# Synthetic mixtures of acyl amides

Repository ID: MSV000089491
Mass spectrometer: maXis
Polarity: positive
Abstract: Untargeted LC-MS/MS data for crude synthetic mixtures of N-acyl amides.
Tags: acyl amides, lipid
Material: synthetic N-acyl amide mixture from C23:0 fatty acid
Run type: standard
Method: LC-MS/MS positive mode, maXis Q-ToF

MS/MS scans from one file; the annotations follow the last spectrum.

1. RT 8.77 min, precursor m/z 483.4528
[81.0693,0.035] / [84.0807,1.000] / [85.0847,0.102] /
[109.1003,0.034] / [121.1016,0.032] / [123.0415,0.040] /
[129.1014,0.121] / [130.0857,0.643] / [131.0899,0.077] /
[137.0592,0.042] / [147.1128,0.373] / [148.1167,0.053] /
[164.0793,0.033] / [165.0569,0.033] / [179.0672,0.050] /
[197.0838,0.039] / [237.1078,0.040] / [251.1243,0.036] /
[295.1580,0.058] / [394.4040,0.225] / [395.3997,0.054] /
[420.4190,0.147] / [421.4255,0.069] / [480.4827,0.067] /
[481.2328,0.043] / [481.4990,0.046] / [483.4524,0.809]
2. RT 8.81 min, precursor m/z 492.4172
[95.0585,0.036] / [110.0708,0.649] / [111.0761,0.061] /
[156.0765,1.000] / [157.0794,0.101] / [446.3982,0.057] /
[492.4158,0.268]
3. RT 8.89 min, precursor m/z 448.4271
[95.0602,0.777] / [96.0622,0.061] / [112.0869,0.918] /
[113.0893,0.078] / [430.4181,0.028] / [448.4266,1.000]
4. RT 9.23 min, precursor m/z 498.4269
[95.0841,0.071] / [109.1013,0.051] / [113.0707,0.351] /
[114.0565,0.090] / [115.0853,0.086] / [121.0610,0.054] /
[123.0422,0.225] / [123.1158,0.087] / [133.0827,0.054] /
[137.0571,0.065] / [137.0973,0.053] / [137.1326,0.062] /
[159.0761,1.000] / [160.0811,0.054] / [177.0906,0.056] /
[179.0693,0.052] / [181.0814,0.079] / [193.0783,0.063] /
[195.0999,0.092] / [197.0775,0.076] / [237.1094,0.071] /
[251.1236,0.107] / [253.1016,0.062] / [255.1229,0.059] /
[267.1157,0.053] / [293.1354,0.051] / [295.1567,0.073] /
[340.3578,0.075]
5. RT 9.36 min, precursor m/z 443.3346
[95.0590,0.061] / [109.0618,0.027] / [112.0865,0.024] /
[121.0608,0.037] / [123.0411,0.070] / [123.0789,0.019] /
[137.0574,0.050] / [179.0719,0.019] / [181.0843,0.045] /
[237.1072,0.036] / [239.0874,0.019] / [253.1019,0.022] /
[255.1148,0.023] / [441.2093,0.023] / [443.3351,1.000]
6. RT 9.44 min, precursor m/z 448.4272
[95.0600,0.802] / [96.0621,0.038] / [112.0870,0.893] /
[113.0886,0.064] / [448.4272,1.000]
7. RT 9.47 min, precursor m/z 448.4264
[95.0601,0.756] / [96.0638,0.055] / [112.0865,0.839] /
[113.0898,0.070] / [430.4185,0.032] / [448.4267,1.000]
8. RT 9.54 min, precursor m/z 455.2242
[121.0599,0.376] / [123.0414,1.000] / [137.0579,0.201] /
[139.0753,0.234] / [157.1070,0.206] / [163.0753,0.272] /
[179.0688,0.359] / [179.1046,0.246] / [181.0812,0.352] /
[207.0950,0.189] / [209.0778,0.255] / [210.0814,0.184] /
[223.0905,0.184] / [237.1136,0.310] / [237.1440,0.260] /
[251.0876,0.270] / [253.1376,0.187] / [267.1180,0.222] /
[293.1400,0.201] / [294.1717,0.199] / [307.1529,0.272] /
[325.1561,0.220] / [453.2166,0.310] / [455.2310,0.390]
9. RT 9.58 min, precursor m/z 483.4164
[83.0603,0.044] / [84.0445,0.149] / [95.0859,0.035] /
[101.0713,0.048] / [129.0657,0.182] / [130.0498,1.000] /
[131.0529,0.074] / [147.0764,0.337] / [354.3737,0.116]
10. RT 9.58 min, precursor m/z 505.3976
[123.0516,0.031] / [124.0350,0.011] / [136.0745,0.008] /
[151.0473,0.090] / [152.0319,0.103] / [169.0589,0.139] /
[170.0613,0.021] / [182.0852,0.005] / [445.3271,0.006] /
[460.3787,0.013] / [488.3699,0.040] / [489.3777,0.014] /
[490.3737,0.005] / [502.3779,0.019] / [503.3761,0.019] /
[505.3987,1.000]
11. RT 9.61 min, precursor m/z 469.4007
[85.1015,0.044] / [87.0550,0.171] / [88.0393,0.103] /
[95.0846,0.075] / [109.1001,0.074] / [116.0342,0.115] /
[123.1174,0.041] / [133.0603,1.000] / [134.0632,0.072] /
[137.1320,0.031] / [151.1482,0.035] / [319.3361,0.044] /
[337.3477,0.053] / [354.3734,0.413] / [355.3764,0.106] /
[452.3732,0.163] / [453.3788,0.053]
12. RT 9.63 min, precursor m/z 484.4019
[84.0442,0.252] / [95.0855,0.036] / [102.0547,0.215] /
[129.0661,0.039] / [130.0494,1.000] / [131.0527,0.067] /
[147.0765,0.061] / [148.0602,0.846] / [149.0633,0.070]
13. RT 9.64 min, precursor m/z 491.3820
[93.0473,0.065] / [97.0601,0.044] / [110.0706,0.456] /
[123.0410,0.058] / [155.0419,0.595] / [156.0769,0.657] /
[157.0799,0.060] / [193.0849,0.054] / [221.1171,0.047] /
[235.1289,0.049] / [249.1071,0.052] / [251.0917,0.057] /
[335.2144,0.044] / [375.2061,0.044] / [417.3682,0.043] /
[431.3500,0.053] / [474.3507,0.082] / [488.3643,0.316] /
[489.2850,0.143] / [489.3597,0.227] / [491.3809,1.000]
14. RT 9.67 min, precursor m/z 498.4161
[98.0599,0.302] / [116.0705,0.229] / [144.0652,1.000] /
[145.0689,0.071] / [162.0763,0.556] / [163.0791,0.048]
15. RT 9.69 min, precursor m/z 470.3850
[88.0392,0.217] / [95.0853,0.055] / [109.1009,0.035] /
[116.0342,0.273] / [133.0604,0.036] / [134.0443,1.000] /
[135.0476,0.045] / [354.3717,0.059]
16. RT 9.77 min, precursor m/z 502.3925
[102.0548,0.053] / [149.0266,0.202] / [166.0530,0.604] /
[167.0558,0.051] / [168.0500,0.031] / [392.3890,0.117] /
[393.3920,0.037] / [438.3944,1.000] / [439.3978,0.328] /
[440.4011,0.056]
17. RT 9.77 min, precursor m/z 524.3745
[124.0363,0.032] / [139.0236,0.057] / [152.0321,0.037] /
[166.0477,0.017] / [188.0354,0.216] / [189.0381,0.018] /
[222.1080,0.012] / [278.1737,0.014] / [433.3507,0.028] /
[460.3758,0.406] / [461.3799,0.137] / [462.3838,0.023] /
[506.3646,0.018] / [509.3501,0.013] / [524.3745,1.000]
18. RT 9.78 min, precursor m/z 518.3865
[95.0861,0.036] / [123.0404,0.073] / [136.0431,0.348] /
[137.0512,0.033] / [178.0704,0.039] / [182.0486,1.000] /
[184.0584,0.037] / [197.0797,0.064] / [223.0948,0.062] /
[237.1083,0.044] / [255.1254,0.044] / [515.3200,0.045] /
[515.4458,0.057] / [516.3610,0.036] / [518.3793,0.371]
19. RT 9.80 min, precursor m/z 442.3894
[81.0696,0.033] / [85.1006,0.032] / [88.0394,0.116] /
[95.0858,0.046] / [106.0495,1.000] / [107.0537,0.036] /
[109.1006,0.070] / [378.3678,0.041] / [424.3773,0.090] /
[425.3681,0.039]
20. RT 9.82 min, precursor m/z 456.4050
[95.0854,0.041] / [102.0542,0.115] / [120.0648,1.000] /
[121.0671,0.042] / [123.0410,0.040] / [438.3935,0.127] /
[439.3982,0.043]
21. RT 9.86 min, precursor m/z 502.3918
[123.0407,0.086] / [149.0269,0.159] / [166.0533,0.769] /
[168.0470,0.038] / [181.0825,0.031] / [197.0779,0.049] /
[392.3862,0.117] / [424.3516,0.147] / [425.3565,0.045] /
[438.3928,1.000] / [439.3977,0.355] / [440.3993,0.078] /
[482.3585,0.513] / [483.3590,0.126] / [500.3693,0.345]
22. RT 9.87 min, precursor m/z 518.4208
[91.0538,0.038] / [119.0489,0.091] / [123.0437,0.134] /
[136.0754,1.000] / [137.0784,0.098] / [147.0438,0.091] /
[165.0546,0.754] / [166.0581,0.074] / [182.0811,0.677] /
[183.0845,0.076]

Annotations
1 (483.4528): C29H58N2O3, [M+H]+, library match (level 2). SMILES CCCCCCCCCCCCCCCCCCCCCCC(=O)NC(CCCCN)C(=O)O Chain isomers are possible.
Peaks:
  m/z 84.0807 C5H10N+
  m/z 121.1016 C9H13+
  m/z 129.1014 C6H13N2O+
  m/z 130.0857 C6H12NO2+
  m/z 137.0592 C8H9O2+
  m/z 147.1128 C6H15N2O2+
  m/z 394.4040 C26H52NO+ (loss of C3H7NO2)
  m/z 420.4190 C28H54NO+ (loss of CH5NO2)
  m/z 483.4524 C29H59N2O3+ precursor
2 (492.4172): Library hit: CCCCCCCCCCCCCCCCCCCCCCC(=O)NC(Cc1ncc[nH]1)C(=O)O; C29H53N3O3; [M+H]+. Chain isomers are possible.
Peaks:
  m/z 110.0708 C5H8N3+
  m/z 156.0765 C6H10N3O2+
  m/z 492.4158 C29H54N3O3+ precursor
3 (448.4271): Likely formula C28H53N3O ([M+H]+, ion C28H54N3O+). Class: Fatty Acyls.
Peaks:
  m/z 95.0602 C5H7N2+
  m/z 112.0869 C5H10N3+
  m/z 448.4266 C28H54N3O+ precursor
4 (498.4269): Likely formula C28H55N3O4 ([M+H]+, ion C28H56N3O4+). Class: Carboxylic acids and derivatives.
Peaks:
  m/z 109.1013 C8H13+
  m/z 113.0707 C5H9N2O+
  m/z 121.0610 C3H9N2O3+
  m/z 123.1158 C9H15+
  m/z 137.1326 C10H17+
  m/z 159.0761 C6H11N2O3+
  m/z 177.0906 C11H13O2+
  m/z 179.0693 C10H11O3+
  m/z 340.3578 C22H46NO+
5 (443.3346): Unassigned.
6 (448.4272): Likely formula C28H53N3O ([M+H]+, ion C28H54N3O+). Class: Fatty Acyls.
Peaks:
  m/z 95.0600 C5H7N2+
  m/z 112.0870 C5H10N3+
  m/z 448.4272 C28H54N3O+ precursor
7 (448.4264): Likely formula C28H53N3O ([M+H]+, ion C28H54N3O+). Class: Fatty Acyls.
Peaks:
  m/z 95.0601 C5H7N2+
  m/z 112.0865 C5H10N3+
  m/z 448.4267 C28H54N3O+ precursor
8 (455.2242): Not annotated.
9 (483.4164): Ion formula C28H55N2O4+; adduct and structure open. Class: Carboxylic acids and derivatives.
Peaks:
  m/z 83.0603 C4H7N2+
  m/z 84.0445 C4H6NO+
  m/z 101.0713 C4H9N2O+
  m/z 129.0657 C5H9N2O2+
  m/z 130.0498 C5H8NO3+
  m/z 147.0764 C5H11N2O3+
10 (505.3976): Likely formula C28H54N2O4 ([M+Na]+, ion C28H54N2NaO4+). Class: Carboxylic acids and derivatives.
Peaks:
  m/z 136.0745 C8H10NO+
  m/z 151.0473 C5H8N2NaO2+
  m/z 152.0319 C5H7NNaO3+
  m/z 169.0589 C5H10N2NaO3+
  m/z 445.3271 C26H46NaO4+ (loss of C2H8N2)
  m/z 488.3699 C28H51NNaO4+ (loss of NH3)
  m/z 505.3987 C28H54N2NaO4+ precursor
Chance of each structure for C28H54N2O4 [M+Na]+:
  5-amino-5-oxo-2-(tricosanoylamino)pentanoic acid, CCCCCCCCCCCCCCCCCCCCCCC(=O)NC(CCC(N)=O)C(=O)O (in silico): 0.19
  other: 0.81
11 (469.4007): Likely formula C27H52N2O4 ([M+H]+, ion C27H53N2O4+). Class: Carboxylic acids and derivatives.
Peaks:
  m/z 85.1015 C6H13+
  m/z 87.0550 C3H7N2O+
  m/z 88.0393 C3H6NO2+
  m/z 95.0846 C7H11+
  m/z 109.1001 C8H13+
  m/z 116.0342 C4H6NO3+
  m/z 123.1174 C9H15+
  m/z 133.0603 C4H9N2O3+
  m/z 319.3361 C23H43+
  m/z 354.3734 C23H48NO+
  m/z 452.3732 C27H50NO4+ (loss of NH3)
Chance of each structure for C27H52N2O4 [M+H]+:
  Asn-C23:0, CCCCCCCCCCCCCCCCCCCCCCC(=O)NC(CC(N)=O)C(=O)O (in silico): 0.11
  other: 0.89
12 (484.4019): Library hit: CCCCCCCCCCCCCCCCCCCCCCC(=O)NC(CCC(=O)O)C(=O)O; C28H53NO5; [M+H]+. The spectrum does not place double bonds or branches.
Peaks:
  m/z 84.0442 C4H6NO+
  m/z 95.0855 C7H11+
  m/z 102.0547 C4H8NO2+
  m/z 130.0494 C5H8NO3+
  m/z 148.0602 C5H10NO4+
13 (491.3820): Likely formula C27H52N2O4 ([M+Na]+, ion C27H52N2NaO4+). Class: Carboxylic acids and derivatives. This ion alone may not settle the call.
Peaks:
  m/z 155.0419 C4H8N2NaO3+
  m/z 193.0849 C11H13O3+
  m/z 221.1171 C13H17O3+
  m/z 431.3500 C26H48NaO3+ (loss of CH4N2O)
  m/z 491.3809 C27H52N2NaO4+ precursor
14 (498.4161): Level 2: C29H55NO5 | [M+H]+ | C(CCCCCCCCCCCCCCCCCCC)CCC(=O)NC(CCCC(=O)O)C(=O)O Chain isomers are possible.
Peaks:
  m/z 98.0599 C5H8NO+
  m/z 116.0705 C5H10NO2+
  m/z 144.0652 C6H10NO3+
  m/z 162.0763 C6H12NO4+
15 (470.3850): Likely formula C27H51NO5 ([M+H]+, ion C27H52NO5+). Class: Carboxylic acids and derivatives.
Peaks:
  m/z 88.0392 C3H6NO2+
  m/z 95.0853 C7H11+
  m/z 116.0342 C4H6NO3+
  m/z 134.0443 C4H8NO4+
  m/z 354.3717 C23H48NO+
Chance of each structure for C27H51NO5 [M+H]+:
  2-(tricosanoylamino)butanedioic acid, CCCCCCCCCCCCCCCCCCCCCCC(=O)NC(CC(=O)O)C(=O)O (in silico): 0.11
  other: 0.89
16 (502.3925): Likely formula C28H55NO4S ([M+H]+, ion C28H56NO4S+). Class: Carboxylic acids and derivatives.
Peaks:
  m/z 102.0548 C4H8NO2+
  m/z 149.0266 C5H9O3S+
  m/z 166.0530 C5H12NO3S+
  m/z 392.3890 C26H50NO+
  m/z 438.3944 C27H52NO3+ (loss of CH4OS)
Chance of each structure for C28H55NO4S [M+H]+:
  CCCCCCCCCCCCCCCCCCCCCCC(=O)NC(CCS(C)=O)C(=O)O (in silico): 0.15
  other: 0.85
17 (524.3745): Likely formula C28H55NO4S ([M+Na]+, ion C28H55NNaO4S+). Class: Carboxylic acids and derivatives. This ion alone may not settle the call.
Peaks:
  m/z 124.0363 C4H7NNaO2+
  m/z 152.0321 C5H7NNaO3+
  m/z 166.0477 C6H9NNaO3+
  m/z 188.0354 C5H11NNaO3S+
  m/z 460.3758 C27H51NNaO3+ (loss of CH4OS)
  m/z 506.3646 C28H53NNaO3S+ (loss of H2O)
  m/z 524.3745 C28H55NNaO4S+ precursor
18 (518.3865): Unknown.
19 (442.3894): [M+H]+, C26H51NO4, C(CCCCCCCCCCCCCCCCCCC)CCC(=O)NC(CO)C(=O)O, Ser-C23:0 [level 2] Chain isomers are possible.
Peaks:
  m/z 81.0696 C6H9+
  m/z 85.1006 C6H13+
  m/z 88.0394 C3H6NO2+
  m/z 95.0858 C7H11+
  m/z 106.0495 C3H8NO3+
  m/z 109.1006 C8H13+
  m/z 424.3773 C26H50NO3+ (loss of H2O)
20 (456.4050): Level 2: C27H53NO4 | [M+H]+ | C(CCCCCCCCCCCCCCC)CCCCCCC(=O)NC(C(=O)O)C(C)O Branching and double-bond position are not determined by this spectrum.
Peaks:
  m/z 95.0854 C7H11+
  m/z 102.0542 C4H8NO2+
  m/z 120.0648 C4H10NO3+
  m/z 438.3935 C27H52NO3+ (loss of H2O)
21 (502.3918): Likely formula C28H55NO4S ([M+H]+, ion C28H56NO4S+). Class: Carboxylic acids and derivatives.
Peaks:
  m/z 149.0269 C5H9O3S+
  m/z 166.0533 C5H12NO3S+
  m/z 392.3862 C26H50NO+
  m/z 438.3928 C27H52NO3+ (loss of CH4OS)
Chance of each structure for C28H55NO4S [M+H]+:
  CCCCCCCCCCCCCCCCCCCCCCC(=O)NC(CCS(C)=O)C(=O)O (in silico): 0.15
  other: 0.85
22 (518.4208): [M+H]+ of C32H55NO4; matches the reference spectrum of CCCCCCCCCCCCCCCCCCCCCCC(=O)NC(Cc1ccc(O)cc1)C(=O)O. Branching and double-bond position are not determined by this spectrum.
Peaks:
  m/z 91.0538 C7H7+
  m/z 119.0489 C8H7O+
  m/z 136.0754 C8H10NO+
  m/z 147.0438 C9H7O2+
  m/z 165.0546 C9H9O3+
  m/z 182.0811 C9H12NO3+
